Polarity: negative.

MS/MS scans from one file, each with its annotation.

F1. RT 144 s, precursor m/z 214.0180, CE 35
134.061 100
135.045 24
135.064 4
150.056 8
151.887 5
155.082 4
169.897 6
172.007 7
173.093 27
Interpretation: Likely formula C8H9NO4S ([M-H]-, ion C8H8NO4S-).
Ranked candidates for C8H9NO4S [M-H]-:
  46% 4-acetamidobenzenesulfonic acid, CC(=O)Nc1ccc(S(=O)(=O)O)cc1
  10% 5-acetyl-2-aminobenzenesulfonic acid, CC(=O)c1ccc(N)c(S(=O)(=O)O)c1
  7% (4-acetylphenyl)sulfamic acid, CC(=O)c1ccc(NS(=O)(=O)O)cc1
  4% 3-acetyl-4-aminobenzenesulfonic acid, CC(=O)c1cc(S(=O)(=O)O)ccc1N
  4% 4-acetyl-2-aminobenzenesulfonic acid, CC(=O)c1ccc(S(=O)(=O)O)c(N)c1
  29% other
Peak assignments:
  172.007 = C6H6NO3S- loss of C2H2O
  150.056 = C8H8NO2- loss of O2S
  135.045 = C8H7O2- loss of HNO2S
  134.061 = C8H8NO- loss of SO3

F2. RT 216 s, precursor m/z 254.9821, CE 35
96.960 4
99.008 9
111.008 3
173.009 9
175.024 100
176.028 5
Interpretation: Likely formula C6H8O9S ([M-H]-, ion C6H7O9S-).
Ranked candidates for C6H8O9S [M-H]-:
  26% ascorbic acid 2-sulfate, O=C1OC(C(O)CO)C(O)=C1OS(=O)(=O)O
  8% Ascorbic acid 3-sulfate, O=C1OC(C(O)CO)C(OS(=O)(=O)O)=C1O
  66% other
Peak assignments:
  175.024 = C6H7O6- loss of SO3
  173.009 = C6H5O6- loss of H2O3S
  99.008 = C4H3O3-
  96.960 = HO4S-

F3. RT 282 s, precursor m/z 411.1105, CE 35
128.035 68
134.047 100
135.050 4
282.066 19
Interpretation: Likely formula C15H20N6O6S ([M-H]-, ion C15H19N6O6S-). Class: 5'-deoxyribonucleosides.
Peak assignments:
  282.066 = C10H12N5O3S-
  128.035 = C5H6NO3-

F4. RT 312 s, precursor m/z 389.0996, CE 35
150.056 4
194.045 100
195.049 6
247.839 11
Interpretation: Ion formula C18H17N2O8-; adduct and structure open.
Peak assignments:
  194.045 = C9H8NO4-
  150.056 = C8H8NO2-

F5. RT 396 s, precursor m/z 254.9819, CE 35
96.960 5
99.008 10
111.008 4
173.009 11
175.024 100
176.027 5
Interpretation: Likely formula C6H8O9S ([M-H]-, ion C6H7O9S-).
Ranked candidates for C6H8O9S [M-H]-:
  26% ascorbic acid 2-sulfate, O=C1OC(C(O)CO)C(O)=C1OS(=O)(=O)O
  8% Ascorbic acid 3-sulfate, O=C1OC(C(O)CO)C(OS(=O)(=O)O)=C1O
  66% other
Peak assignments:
  175.024 = C6H7O6- loss of SO3
  173.009 = C6H5O6- loss of H2O3S
  99.008 = C4H3O3-
  96.960 = HO4S-

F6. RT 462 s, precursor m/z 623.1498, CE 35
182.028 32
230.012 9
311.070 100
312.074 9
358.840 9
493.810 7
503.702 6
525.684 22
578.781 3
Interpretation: Ion formula C26H31N4O10S2-; adduct and structure open. Class: Carboxylic acids and derivatives. This ion alone may not settle the call.
Peak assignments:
  230.012 = C8H8NO5S-
  182.028 = C8H8NO2S-

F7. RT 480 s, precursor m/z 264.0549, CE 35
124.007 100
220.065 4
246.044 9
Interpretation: Likely formula C9H15NO6S ([M-H]-, ion C9H14NO6S-). Class: Fatty Acyls.
Peak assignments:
  246.044 = C9H12NO5S- loss of H2O
  220.065 = C8H14NO4S- loss of CO2
  124.007 = C2H6NO3S-

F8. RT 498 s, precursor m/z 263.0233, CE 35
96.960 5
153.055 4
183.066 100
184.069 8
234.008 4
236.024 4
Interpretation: Likely formula C9H12O7S ([M-H]-, ion C9H11O7S-). Class: Organic sulfuric acids and derivatives.
Ranked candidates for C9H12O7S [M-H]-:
  28% COc1cc(C(O)CO)ccc1OS(=O)(=O)O
  3% COc1cc(CCO)cc(OS(=O)(=O)O)c1O (in silico)
  69% other
Peak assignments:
  183.066 = C9H11O4- loss of SO3
  96.960 = HO4S-

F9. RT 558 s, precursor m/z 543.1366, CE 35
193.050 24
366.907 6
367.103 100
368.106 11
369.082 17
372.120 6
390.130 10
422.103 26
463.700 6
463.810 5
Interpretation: Likely formula C23H28O15 ([M-H]-, ion C23H27O15-).
Peak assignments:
  369.082 = C16H17O10-
  367.103 = C17H19O9-
  193.050 = C10H9O4-

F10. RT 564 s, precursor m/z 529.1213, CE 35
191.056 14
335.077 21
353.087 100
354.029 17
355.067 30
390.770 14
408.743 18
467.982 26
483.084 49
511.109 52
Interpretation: Likely formula C22H26O15 ([M-H]-, ion C22H25O15-).
Peak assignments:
  511.109 = C22H23O14- loss of H2O
  355.067 = C15H15O10-
  353.087 = C16H17O9-
  335.077 = C16H15O8-
  191.056 = C7H11O6-

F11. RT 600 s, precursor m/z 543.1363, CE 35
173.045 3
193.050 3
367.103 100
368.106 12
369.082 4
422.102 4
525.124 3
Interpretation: Likely formula C23H28O15 ([M-H]-, ion C23H27O15-).
Peak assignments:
  369.082 = C16H17O10-
  367.103 = C17H19O9-

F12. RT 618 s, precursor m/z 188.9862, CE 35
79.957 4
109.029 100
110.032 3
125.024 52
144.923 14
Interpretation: Likely formula C6H6O5S ([M-H]-, ion C6H5O5S-).
Ranked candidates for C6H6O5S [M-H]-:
  12% resorcinol sulfate, O=S(=O)(O)Oc1cccc(O)c1
  88% other
Peak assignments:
  125.024 = C6H5O3- loss of O2S
  109.029 = C6H5O2- loss of SO3

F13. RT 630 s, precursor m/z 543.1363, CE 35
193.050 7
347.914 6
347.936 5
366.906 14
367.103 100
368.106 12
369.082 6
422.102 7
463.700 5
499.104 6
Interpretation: Likely formula C23H28O15 ([M-H]-, ion C23H27O15-).
Peak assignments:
  369.082 = C16H17O10-
  367.103 = C17H19O9-
  193.050 = C10H9O4-

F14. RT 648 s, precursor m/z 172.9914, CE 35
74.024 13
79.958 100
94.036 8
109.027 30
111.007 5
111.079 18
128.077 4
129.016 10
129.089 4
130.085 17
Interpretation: Likely formula C6H6O4S ([M-H]-, ion C6H5O4S-).
Ranked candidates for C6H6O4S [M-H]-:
  12% O-phenolsulfonic acid, O=S(=O)(O)c1ccccc1O
  11% Phenolsulfonic acid, O=S(=O)(O)c1ccc(O)cc1
  77% other

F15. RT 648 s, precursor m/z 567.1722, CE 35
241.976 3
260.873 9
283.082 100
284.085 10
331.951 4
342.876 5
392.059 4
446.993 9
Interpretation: Ion formula C26H31O14-; adduct and structure open.
Peak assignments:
  283.082 = C13H15O7-

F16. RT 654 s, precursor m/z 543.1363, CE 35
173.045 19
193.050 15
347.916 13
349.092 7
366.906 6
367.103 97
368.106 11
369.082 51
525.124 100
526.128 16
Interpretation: Likely formula C23H28O15 ([M-H]-, ion C23H27O15-).
Peak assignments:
  525.124 = C23H25O14- loss of H2O
  369.082 = C16H17O10-
  367.103 = C17H19O9-
  349.092 = C17H17O8-
  193.050 = C10H9O4-
  173.045 = C7H9O5-

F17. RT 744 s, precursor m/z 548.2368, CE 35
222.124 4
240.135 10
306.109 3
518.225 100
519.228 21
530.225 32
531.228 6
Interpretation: Likely formula C25H35N5O9 ([M-H]-, ion C25H34N5O9-). Class: Polypeptides.
Peak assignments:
  530.225 = C25H32N5O8- loss of H2O
  518.225 = C24H32N5O8- loss of CH2O
  240.135 = C11H18N3O3-

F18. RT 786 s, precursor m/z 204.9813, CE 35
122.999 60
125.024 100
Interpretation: Ion formula C6H5O6S-; adduct and structure open.
Ranked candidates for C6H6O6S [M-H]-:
  9% Pyrogallol-2-O-sulfate, O=S(=O)(O)Oc1c(O)cccc1O
  8% Pyrogallol-1-O-sulphate, O=S(=O)(O)Oc1cccc(O)c1O
  7% O=S(=O)(O)Oc1cc(O)cc(O)c1
  6% 3-Hydroxy-2-methyl-4-pyrone sulfate, Cc1occc(=O)c1OS(=O)(=O)O
  70% other
Peak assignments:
  125.024 = C6H5O3- loss of SO3

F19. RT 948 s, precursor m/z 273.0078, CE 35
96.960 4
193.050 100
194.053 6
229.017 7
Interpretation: Likely formula C10H10O7S ([M-H]-, ion C10H9O7S-). Class: Cinnamic acids and derivatives.
Ranked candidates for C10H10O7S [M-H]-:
  48% ferulic acid 4-sulfate, COc1cc(C=CC(=O)O)ccc1OS(=O)(=O)O
  9% Isoferulic acid 3-sulfate, COc1ccc(C=CC(=O)O)cc1OS(=O)(=O)O
  43% other
Peak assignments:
  229.017 = C9H9O5S- loss of CO2
  193.050 = C10H9O4- loss of SO3

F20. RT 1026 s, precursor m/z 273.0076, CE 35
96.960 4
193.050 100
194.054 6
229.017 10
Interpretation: Likely formula C10H10O7S ([M-H]-, ion C10H9O7S-). Class: Cinnamic acids and derivatives.
Ranked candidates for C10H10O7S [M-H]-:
  48% ferulic acid 4-sulfate, COc1cc(C=CC(=O)O)ccc1OS(=O)(=O)O
  9% Isoferulic acid 3-sulfate, COc1ccc(C=CC(=O)O)cc1OS(=O)(=O)O
  43% other
Peak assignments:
  229.017 = C9H9O5S- loss of CO2
  193.050 = C10H9O4- loss of SO3
  96.960 = HO4S-

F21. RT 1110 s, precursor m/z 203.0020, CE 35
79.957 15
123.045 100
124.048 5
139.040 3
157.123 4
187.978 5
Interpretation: Likely formula C7H8O5S ([M-H]-, ion C7H7O5S-). Class: Organic sulfuric acids and derivatives.
Ranked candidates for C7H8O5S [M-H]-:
  26% 2-Methoxyphenol sulfate, COc1ccccc1OS(=O)(=O)O
  7% 3-Methoxyphenol sulfate, COc1cccc(OS(=O)(=O)O)c1
  67% other
Peak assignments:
  123.045 = C7H7O2- loss of SO3

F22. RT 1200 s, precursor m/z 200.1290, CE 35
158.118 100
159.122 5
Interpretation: Likely formula C10H19NO3 ([M-H]-, ion C10H18NO3-). Class: Carboxylic acids and derivatives.
Ranked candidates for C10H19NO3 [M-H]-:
  43% N-Acetylaminooctanoic acid, CCCCCCC(NC(C)=O)C(=O)O
  5% 2-acetamido-6-methylheptanoic acid, CC(=O)NC(CCCC(C)C)C(=O)O
  4% 2-acetamido-5,5-dimethylhexanoic acid, CC(=O)NC(CCC(C)(C)C)C(=O)O
  48% other
Peak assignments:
  158.118 = C8H16NO2- loss of C2H2O

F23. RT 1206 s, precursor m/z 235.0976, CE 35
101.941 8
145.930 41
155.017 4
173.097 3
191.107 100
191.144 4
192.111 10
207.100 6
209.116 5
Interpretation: Likely formula C13H16O4 ([M-H]-, ion C13H15O4-).
Ranked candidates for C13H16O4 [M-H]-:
  29% Ibuprofen carboxy acid, CC(Cc1ccc(C(C)C(=O)O)cc1)C(=O)O
  3% CC1(C)CCC(=O)C2=C1C(=O)C(CC(=O)O)C2
  68% other
Peak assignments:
  191.107 = C12H15O2- loss of CO2

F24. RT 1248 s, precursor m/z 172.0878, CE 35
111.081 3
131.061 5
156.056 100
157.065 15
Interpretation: Likely formula C10H11N3 ([M-H]-, ion C10H10N3-).
Peak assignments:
  157.065 = C9H7N3-•
  156.056 = C9H6N3- loss of CH4
  131.061 = C8H7N2- loss of C2H3N

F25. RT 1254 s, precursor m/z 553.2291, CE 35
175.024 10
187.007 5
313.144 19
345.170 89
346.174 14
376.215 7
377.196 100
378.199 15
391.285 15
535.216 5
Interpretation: Ion formula C27H37O12-; adduct and structure open.
Peak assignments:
  377.196 = C21H29O6-
  345.170 = C20H25O5-
  313.144 = C19H21O4-
  175.024 = C6H7O6-

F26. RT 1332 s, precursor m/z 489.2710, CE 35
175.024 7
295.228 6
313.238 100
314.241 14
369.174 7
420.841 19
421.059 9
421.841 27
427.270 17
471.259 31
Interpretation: Likely formula C24H42O10 ([M-H]-, ion C24H41O10-).
Peak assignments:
  471.259 = C24H39O9- loss of H2O
  427.270 = C23H39O7- loss of CH2O3
  313.238 = C18H33O4-
  295.228 = C18H31O3-
  175.024 = C6H7O6-

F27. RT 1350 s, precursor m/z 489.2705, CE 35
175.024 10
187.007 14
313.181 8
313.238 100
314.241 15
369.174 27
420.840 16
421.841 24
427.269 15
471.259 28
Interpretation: Likely formula C24H42O10 ([M-H]-, ion C24H41O10-).
Peak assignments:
  471.259 = C24H39O9- loss of H2O
  427.269 = C23H39O7- loss of CH2O3
  313.238 = C18H33O4-
  175.024 = C6H7O6-

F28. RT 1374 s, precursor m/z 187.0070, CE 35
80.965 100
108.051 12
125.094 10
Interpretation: Likely formula C7H8O4S ([M-H]-, ion C7H7O4S-).
Peak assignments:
  80.965 = HO3S-

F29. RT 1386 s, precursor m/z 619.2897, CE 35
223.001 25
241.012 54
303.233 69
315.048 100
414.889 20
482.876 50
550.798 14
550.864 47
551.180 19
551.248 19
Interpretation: Ion formula C29H48O12P-; adduct and structure open. Class: Glycerophospholipids.
Peak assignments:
  315.048 = C9H16O10P-
  303.233 = C20H31O2-
  241.012 = C6H10O8P-
  223.001 = C6H8O7P-

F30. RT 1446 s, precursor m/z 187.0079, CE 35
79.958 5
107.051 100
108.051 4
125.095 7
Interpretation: Likely formula C7H8O4S ([M-H]-, ion C7H7O4S-). Class: Organic sulfuric acids and derivatives.
Ranked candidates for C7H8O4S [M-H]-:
  15% (3-methylphenyl) hydrogen sulfate, Cc1cccc(OS(=O)(=O)O)c1
  11% o-cresol sulfate, Cc1ccccc1OS(=O)(=O)O
  8% p-Cresol sulfate, Cc1ccc(OS(=O)(=O)O)cc1
  66% other
Peak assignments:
  107.051 = C7H7O- loss of SO3

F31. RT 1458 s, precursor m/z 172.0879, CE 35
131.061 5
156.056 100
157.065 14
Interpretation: Likely formula C10H11N3 ([M-H]-, ion C10H10N3-).
Peak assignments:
  157.065 = C9H7N3-•
  156.056 = C9H6N3- loss of CH4
  131.061 = C8H7N2- loss of C2H3N

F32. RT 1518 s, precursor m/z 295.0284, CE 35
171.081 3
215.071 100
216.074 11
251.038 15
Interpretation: Likely formula C13H12O6S ([M-H]-, ion C13H11O6S-).
Ranked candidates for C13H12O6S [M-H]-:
  47% Desmethylnaproxen-6-O-sulfate, CC(C(=O)O)c1ccc2cc(OS(=O)(=O)O)ccc2c1
  53% other
Peak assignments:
  251.038 = C12H11O4S- loss of CO2
  215.071 = C13H11O3- loss of SO3

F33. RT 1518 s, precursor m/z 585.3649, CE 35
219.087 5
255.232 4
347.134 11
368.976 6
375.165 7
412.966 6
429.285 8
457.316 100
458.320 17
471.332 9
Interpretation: Likely formula C31H54O10 ([M-H]-, ion C31H53O10-).
Peak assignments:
  471.332 = C26H47O7-
  457.316 = C25H45O7-
  429.285 = C23H41O7-
  375.165 = C17H27O9-
  347.134 = C15H23O9-
  219.087 = C9H15O6-

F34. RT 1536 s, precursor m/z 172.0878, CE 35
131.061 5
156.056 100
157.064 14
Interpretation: Likely formula C10H11N3 ([M-H]-, ion C10H10N3-).
Peak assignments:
  157.064 = C9H7N3-•
  156.056 = C9H6N3- loss of CH4
  131.061 = C8H7N2- loss of C2H3N

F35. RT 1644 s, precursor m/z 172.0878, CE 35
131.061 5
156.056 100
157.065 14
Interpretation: Likely formula C10H11N3 ([M-H]-, ion C10H10N3-).
Peak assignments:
  157.065 = C9H7N3-•
  156.056 = C9H6N3- loss of CH4
  131.061 = C8H7N2- loss of C2H3N

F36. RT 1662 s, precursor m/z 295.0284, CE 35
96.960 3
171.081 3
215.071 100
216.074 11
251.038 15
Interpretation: Likely formula C13H12O6S ([M-H]-, ion C13H11O6S-).
Ranked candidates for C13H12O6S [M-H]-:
  47% Desmethylnaproxen-6-O-sulfate, CC(C(=O)O)c1ccc2cc(OS(=O)(=O)O)ccc2c1
  53% other
Peak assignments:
  251.038 = C12H11O4S- loss of CO2
  215.071 = C13H11O3- loss of SO3
